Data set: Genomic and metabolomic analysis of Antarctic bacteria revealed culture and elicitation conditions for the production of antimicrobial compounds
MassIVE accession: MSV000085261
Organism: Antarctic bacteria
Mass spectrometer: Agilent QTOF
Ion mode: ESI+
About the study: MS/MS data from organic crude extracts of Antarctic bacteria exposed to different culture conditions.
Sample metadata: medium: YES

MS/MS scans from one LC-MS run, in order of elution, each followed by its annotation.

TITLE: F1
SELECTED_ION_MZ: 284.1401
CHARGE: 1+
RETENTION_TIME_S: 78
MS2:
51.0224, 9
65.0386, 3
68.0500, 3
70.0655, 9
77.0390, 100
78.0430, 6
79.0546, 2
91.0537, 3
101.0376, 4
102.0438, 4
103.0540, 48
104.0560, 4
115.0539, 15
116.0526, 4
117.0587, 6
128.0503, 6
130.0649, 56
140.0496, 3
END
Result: Tentative: cyclo(L-Trp-L-Pro) (C16H17N3O2, [M+H]+), O=C1NC(Cc2c[nH]c3ccccc23)C(=O)N2CCCC12, or a close isomer. Compound class: Organic acids and derivatives > Carboxylic acids and derivatives.

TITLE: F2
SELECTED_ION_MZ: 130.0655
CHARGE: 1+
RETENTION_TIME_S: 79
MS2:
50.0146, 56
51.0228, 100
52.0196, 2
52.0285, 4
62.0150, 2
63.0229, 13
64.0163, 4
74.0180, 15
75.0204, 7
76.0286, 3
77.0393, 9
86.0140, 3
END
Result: Diagnostic: 77.0393 phenyl. Level 2: Quinoline | C9H7N | [M+H]+ | c1ccc2ncccc2c1 Stereochemistry is not determined. Class: Quinolines and derivatives. May be an in-source fragment of F1.

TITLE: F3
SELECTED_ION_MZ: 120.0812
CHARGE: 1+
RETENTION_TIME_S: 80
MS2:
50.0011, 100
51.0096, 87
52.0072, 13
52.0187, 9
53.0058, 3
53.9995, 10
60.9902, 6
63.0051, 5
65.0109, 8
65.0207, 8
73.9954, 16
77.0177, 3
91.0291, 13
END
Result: Composition C8H10N+; not identified further. Confidence 0.99.

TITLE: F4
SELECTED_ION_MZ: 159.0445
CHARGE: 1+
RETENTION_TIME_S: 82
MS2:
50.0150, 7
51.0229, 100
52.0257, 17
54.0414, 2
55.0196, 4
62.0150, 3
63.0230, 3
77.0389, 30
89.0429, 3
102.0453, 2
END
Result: Assigned ions: 77.0389 C6H5+, 51.0229 C4H3+. Composition C10H7O2+; not identified further. Confidence 1.00.
Chance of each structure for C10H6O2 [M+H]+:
4-oxo-4-phenylbut-2-ynal, O=CC#CC(=O)c1ccccc1: 0.06
1,4-Naphthoquinone, O=C1C=CC(=O)c2ccccc21: 0.04
not listed: 0.90

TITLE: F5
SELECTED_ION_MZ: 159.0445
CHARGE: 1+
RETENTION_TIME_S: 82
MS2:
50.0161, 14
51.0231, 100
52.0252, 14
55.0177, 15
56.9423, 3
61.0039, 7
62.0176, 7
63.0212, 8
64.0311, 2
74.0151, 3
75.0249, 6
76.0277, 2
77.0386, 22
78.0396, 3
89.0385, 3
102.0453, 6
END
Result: Composition C10H7O2+; not identified further. Confidence 1.00.
Chance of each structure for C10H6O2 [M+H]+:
4-oxo-4-phenylbut-2-ynal, O=CC#CC(=O)c1ccccc1: 0.06
1,4-Naphthoquinone, O=C1C=CC(=O)c2ccccc21: 0.04
not listed: 0.90

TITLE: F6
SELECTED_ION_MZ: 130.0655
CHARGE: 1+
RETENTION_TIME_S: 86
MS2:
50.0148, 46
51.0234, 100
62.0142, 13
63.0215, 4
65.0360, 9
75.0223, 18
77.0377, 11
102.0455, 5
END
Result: [M+H]+, C9H7N, c1ccc2ncccc2c1, Quinoline [level 2]. Class: Organoheterocyclic compounds > Quinolines and derivatives.

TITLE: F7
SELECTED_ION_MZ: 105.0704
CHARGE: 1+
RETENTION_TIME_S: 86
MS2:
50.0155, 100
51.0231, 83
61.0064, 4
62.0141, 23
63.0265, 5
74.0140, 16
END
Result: Composition C8H9+; not identified further. Confidence 1.00.

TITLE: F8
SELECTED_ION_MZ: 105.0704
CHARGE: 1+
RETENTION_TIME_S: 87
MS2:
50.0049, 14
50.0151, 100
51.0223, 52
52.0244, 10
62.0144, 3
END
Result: Composition C8H9+; not identified further. Confidence 1.00.

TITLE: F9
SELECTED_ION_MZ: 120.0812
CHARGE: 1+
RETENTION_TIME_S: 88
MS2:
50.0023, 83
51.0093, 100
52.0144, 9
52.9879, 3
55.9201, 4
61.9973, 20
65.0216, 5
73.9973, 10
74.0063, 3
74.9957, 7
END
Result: Composition C8H10N+; not identified further. Confidence 0.99.

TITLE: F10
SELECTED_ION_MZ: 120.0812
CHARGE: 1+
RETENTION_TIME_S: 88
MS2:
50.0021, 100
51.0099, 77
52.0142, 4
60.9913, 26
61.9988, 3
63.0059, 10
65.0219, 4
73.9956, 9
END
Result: Composition C8H10N+; not identified further. Confidence 0.99.

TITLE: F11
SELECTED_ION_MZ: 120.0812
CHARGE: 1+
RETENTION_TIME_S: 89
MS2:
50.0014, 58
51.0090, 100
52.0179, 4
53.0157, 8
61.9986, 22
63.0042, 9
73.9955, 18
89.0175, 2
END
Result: Composition C8H10N+; not identified further. Confidence 0.99.

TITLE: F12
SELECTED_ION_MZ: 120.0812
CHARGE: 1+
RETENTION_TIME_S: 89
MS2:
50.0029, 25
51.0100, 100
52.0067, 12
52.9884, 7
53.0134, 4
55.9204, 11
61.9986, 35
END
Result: Composition C8H10N+; not identified further. Confidence 0.99.

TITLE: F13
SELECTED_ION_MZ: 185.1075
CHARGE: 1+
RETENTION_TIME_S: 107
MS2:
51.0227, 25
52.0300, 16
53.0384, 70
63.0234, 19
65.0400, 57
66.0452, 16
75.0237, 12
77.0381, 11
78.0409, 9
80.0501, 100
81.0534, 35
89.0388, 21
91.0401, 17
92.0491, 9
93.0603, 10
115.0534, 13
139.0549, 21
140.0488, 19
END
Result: Peaks explained: 80.0501 C5H6N+, 65.0400 C5H5+, 53.0384 C4H5+, 51.0227 C4H3+. Likely formula C12H12N2 ([M+H]+, ion C12H13N2+). Confidence 0.97.

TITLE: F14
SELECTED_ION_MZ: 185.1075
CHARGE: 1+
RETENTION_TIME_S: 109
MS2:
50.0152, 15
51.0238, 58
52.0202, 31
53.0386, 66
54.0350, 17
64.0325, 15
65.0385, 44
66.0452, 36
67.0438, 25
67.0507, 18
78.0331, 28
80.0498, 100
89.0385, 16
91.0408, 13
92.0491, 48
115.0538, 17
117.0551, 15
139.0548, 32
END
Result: Likely formula C12H12N2 ([M+H]+, ion C12H13N2+). Confidence 0.95.

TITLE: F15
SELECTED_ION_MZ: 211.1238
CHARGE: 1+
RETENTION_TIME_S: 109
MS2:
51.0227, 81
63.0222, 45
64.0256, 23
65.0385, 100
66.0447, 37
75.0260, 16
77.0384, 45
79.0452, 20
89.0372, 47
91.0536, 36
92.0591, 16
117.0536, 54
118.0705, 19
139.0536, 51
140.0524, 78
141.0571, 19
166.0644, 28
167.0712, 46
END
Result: Composition C14H15N2+; not identified further. Confidence 1.00.

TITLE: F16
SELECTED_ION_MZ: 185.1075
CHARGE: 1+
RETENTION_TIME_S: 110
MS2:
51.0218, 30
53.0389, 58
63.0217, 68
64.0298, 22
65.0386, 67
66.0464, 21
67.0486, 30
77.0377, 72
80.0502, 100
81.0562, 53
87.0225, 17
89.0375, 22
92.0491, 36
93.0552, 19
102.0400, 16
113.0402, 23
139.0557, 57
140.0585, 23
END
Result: Fragment formulas: 80.0502 C5H6N+, 77.0377 C6H5+. Likely formula C12H12N2 ([M+H]+, ion C12H13N2+). Confidence 0.96.

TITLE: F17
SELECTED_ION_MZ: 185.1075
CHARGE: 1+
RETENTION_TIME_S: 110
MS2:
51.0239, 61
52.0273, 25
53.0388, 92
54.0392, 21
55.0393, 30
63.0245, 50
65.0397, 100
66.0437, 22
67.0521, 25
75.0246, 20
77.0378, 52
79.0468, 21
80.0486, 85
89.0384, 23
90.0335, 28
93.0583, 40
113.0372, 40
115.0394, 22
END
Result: Assigned ions: 80.0486 C5H6N+, 65.0397 C5H5+, 53.0388 C4H5+, 51.0239 C4H3+. Likely formula C12H12N2 ([M+H]+, ion C12H13N2+). Confidence 0.96.

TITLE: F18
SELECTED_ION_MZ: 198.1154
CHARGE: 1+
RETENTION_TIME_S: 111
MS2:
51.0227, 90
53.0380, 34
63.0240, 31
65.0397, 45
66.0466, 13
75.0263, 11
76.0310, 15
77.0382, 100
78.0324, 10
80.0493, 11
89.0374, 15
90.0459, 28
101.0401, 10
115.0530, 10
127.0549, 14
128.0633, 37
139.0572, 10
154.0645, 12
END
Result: No annotation.

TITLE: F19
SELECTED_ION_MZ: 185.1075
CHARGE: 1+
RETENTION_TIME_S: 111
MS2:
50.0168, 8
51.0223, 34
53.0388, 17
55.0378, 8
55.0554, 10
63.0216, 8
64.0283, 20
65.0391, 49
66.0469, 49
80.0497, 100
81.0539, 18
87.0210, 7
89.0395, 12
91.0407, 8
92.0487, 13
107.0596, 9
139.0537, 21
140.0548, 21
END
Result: Likely formula C12H12N2 ([M+H]+, ion C12H13N2+). Confidence 0.97.

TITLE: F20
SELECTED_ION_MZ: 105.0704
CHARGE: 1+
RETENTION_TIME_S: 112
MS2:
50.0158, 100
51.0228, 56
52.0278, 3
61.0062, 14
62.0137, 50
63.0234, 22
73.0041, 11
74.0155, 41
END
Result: Composition C8H9+; not identified further. Confidence 1.00.
